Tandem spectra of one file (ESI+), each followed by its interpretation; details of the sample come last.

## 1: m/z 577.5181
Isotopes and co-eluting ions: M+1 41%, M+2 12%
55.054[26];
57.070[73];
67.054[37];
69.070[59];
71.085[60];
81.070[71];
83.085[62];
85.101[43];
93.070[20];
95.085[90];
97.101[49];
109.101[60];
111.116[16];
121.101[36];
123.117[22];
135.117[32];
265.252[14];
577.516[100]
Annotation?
Composition C37H69O4+; not identified further. Likely class: Glycerolipids. Observed at 1533 s. Energy setting: 30.
Peak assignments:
55.054 = C4H7+
57.070 = C4H9+
67.054 = C5H7+
69.070 = C5H9+
71.085 = C5H11+
81.070 = C6H9+
83.085 = C6H11+
85.101 = C6H13+
93.070 = C7H9+
95.085 = C7H11+
97.101 = C7H13+
109.101 = C8H13+
111.116 = C8H15+
121.101 = C9H13+
123.117 = C9H15+
135.117 = C10H15+
265.252 = C18H33O+
577.516 = C37H69O4+ precursor

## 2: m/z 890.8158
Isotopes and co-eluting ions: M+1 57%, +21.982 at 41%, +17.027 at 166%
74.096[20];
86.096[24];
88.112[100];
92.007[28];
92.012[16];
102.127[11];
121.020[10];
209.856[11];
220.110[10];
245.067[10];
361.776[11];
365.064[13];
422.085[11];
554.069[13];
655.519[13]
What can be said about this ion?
Composition C56H108NO6+; not identified further. Observed at 1531 s. Energy setting: 30.
Peak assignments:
220.110 = C13H16O3+•

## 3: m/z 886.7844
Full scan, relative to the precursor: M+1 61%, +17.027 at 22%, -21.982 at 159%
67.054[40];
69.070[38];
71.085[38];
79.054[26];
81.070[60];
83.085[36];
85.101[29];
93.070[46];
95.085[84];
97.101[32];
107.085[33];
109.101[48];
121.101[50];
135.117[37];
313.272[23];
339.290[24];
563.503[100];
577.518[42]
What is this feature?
Ion formula probably C56H104NO6+. Observed at 1532 s. Energy setting: 30.
Peak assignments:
67.054 = C5H7+
69.070 = C5H9+
71.085 = C5H11+
79.054 = C6H7+
81.070 = C6H9+
83.085 = C6H11+
85.101 = C6H13+
93.070 = C7H9+
95.085 = C7H11+
97.101 = C7H13+
107.085 = C8H11+
109.101 = C8H13+
121.101 = C9H13+
135.117 = C10H15+
313.272 = C19H37O3+
339.290 = C21H39O3+
563.503 = C36H67O4+
577.518 = C37H69O4+

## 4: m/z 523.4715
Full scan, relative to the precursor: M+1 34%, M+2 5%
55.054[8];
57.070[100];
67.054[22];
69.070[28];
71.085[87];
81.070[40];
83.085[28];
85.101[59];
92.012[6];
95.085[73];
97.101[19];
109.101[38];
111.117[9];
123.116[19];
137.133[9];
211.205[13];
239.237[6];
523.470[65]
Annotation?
Composition C33H63O4+; not identified further. Likely class: Glycerolipids. Observed at 1534 s. Energy setting: 30.
Peak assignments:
55.054 = C4H7+
57.070 = C4H9+
67.054 = C5H7+
69.070 = C5H9+
71.085 = C5H11+
81.070 = C6H9+
83.085 = C6H11+
85.101 = C6H13+
95.085 = C7H11+
97.101 = C7H13+
109.101 = C8H13+
111.117 = C8H15+
123.116 = C9H15+
137.133 = C10H17+
211.205 = C14H27O+
239.237 = C16H31O+
523.470 = C33H63O4+ precursor

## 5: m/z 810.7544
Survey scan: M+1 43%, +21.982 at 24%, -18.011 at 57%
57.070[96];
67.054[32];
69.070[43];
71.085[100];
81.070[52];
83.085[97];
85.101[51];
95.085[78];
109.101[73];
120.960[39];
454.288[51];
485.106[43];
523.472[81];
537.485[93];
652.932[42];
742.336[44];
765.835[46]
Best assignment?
Ion formula probably C50H100NO6+. Observed at 1535 s. Energy setting: 30.
Peak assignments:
57.070 = C4H9+
67.054 = C5H7+
69.070 = C5H9+
71.085 = C5H11+
81.070 = C6H9+
83.085 = C6H11+
85.101 = C6H13+
95.085 = C7H11+
109.101 = C8H13+
523.472 = C33H63O4+
537.485 = C34H65O4+

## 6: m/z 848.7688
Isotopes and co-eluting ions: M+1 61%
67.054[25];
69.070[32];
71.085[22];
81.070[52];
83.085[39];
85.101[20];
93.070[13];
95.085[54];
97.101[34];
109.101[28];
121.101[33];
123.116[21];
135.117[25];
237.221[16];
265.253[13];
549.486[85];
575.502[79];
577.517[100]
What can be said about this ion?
triacylglycerol; TG 50:2; C53H98O6; [M+NH4]+. Observed at 1533 s. Energy setting: 30.
Peak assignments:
67.054 = C5H7+
69.070 = C5H9+
71.085 = C5H11+
81.070 = C6H9+
83.085 = C6H11+
85.101 = C6H13+
93.070 = C7H9+
95.085 = C7H11+
97.101 = C7H13+
109.101 = C8H13+
121.101 = C9H13+
123.116 = C9H15+
135.117 = C10H15+
237.221 = C16H29O+
265.253 = C18H33O+
549.486 = C35H65O4+
575.502 = C37H67O4+
577.517 = C37H69O4+

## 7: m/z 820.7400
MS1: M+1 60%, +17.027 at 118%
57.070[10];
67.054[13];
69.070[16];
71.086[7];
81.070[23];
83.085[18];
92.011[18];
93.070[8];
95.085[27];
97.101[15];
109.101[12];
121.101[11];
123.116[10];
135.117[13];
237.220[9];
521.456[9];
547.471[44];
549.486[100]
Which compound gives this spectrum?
[M+NH4]+ of TG 48:2, C51H94O6 (rule-based lipid annotation). Observed at 1534 s. Energy setting: 30.
Peak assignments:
57.070 = C4H9+
67.054 = C5H7+
69.070 = C5H9+
71.086 = C5H11+
81.070 = C6H9+
83.085 = C6H11+
93.070 = C7H9+
95.085 = C7H11+
97.101 = C7H13+
109.101 = C8H13+
121.101 = C9H13+
123.116 = C9H15+
135.117 = C10H15+
237.220 = C16H29O+
521.456 = C33H61O4+
547.471 = C35H63O4+
549.486 = C35H65O4+

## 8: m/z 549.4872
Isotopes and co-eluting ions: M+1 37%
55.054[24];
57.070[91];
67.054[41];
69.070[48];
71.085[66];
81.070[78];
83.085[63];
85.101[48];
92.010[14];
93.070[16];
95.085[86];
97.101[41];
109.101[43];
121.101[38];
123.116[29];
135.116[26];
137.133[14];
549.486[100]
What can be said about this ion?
Composition C35H65O4+; not identified further. Likely class: Glycerolipids. Observed at 1535 s. Energy setting: 30.
Peak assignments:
55.054 = C4H7+
57.070 = C4H9+
67.054 = C5H7+
69.070 = C5H9+
71.085 = C5H11+
81.070 = C6H9+
83.085 = C6H11+
85.101 = C6H13+
93.070 = C7H9+
95.085 = C7H11+
97.101 = C7H13+
109.101 = C8H13+
121.101 = C9H13+
123.116 = C9H15+
135.116 = C10H15+
137.133 = C10H17+
549.486 = C35H65O4+ precursor

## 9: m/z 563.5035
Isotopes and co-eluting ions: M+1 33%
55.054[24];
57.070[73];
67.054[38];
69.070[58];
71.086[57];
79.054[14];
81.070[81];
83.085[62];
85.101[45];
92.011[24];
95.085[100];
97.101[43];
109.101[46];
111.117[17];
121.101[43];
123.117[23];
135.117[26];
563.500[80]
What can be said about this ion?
Composition C36H67O4+; not identified further. Likely class: Glycerolipids. Observed at 1533 s. Energy setting: 30.
Peak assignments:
55.054 = C4H7+
57.070 = C4H9+
67.054 = C5H7+
69.070 = C5H9+
71.086 = C5H11+
79.054 = C6H7+
81.070 = C6H9+
83.085 = C6H11+
85.101 = C6H13+
95.085 = C7H11+
97.101 = C7H13+
109.101 = C8H13+
111.117 = C8H15+
121.101 = C9H13+
123.117 = C9H15+
135.117 = C10H15+
563.500 = C36H67O4+ precursor

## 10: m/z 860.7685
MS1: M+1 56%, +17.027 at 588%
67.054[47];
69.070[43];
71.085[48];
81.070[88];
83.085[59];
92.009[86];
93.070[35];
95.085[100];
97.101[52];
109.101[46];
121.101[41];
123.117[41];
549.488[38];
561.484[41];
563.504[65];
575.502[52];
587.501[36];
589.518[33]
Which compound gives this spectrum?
Lipid: TG 51:3 (C54H98O6, [M+NH4]+). Observed at 1530 s. Energy setting: 30.
Peak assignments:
67.054 = C5H7+
69.070 = C5H9+
71.085 = C5H11+
81.070 = C6H9+
83.085 = C6H11+
93.070 = C7H9+
95.085 = C7H11+
97.101 = C7H13+
109.101 = C8H13+
121.101 = C9H13+
123.117 = C9H15+
563.504 = C36H67O4+
575.502 = C37H67O4+
587.501 = C38H67O4+
589.518 = C38H69O4+

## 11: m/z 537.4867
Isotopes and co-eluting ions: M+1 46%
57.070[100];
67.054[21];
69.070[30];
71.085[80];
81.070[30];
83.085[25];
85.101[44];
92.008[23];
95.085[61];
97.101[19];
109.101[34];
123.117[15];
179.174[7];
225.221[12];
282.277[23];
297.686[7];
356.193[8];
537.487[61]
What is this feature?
Ion formula probably C34H65O4+. Observed at 1532 s. Energy setting: 30.
Peak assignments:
57.070 = C4H9+
67.054 = C5H7+
69.070 = C5H9+
71.085 = C5H11+
81.070 = C6H9+
83.085 = C6H11+
85.101 = C6H13+
95.085 = C7H11+
97.101 = C7H13+
109.101 = C8H13+
123.117 = C9H15+
225.221 = C15H29O+
537.487 = C34H65O4+ precursor

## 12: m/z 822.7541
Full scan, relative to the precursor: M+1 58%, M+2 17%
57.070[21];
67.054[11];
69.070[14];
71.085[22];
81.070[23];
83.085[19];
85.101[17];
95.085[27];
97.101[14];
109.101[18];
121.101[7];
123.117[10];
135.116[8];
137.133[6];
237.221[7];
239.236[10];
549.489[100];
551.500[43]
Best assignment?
Lipid: TG 48:1 (C51H96O6, [M+NH4]+). Observed at 1531 s. Energy setting: 30.
Peak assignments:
57.070 = C4H9+
67.054 = C5H7+
69.070 = C5H9+
71.085 = C5H11+
81.070 = C6H9+
83.085 = C6H11+
85.101 = C6H13+
95.085 = C7H11+
97.101 = C7H13+
109.101 = C8H13+
121.101 = C9H13+
123.117 = C9H15+
135.116 = C10H15+
137.133 = C10H17+
237.221 = C16H29O+
239.236 = C16H31O+

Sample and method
Source: Mus musculus
Instrument: Thermo Q Exactive Orbitrap
This injection: strain: 3T3-L1; dose: 100 uM; treatment: even-chain fatty acid mix (FA 16:0, FA 16:1(9Z)); time: 96 h; material: differentiated adipocytes (cultured cells); genotype: wild type
Study: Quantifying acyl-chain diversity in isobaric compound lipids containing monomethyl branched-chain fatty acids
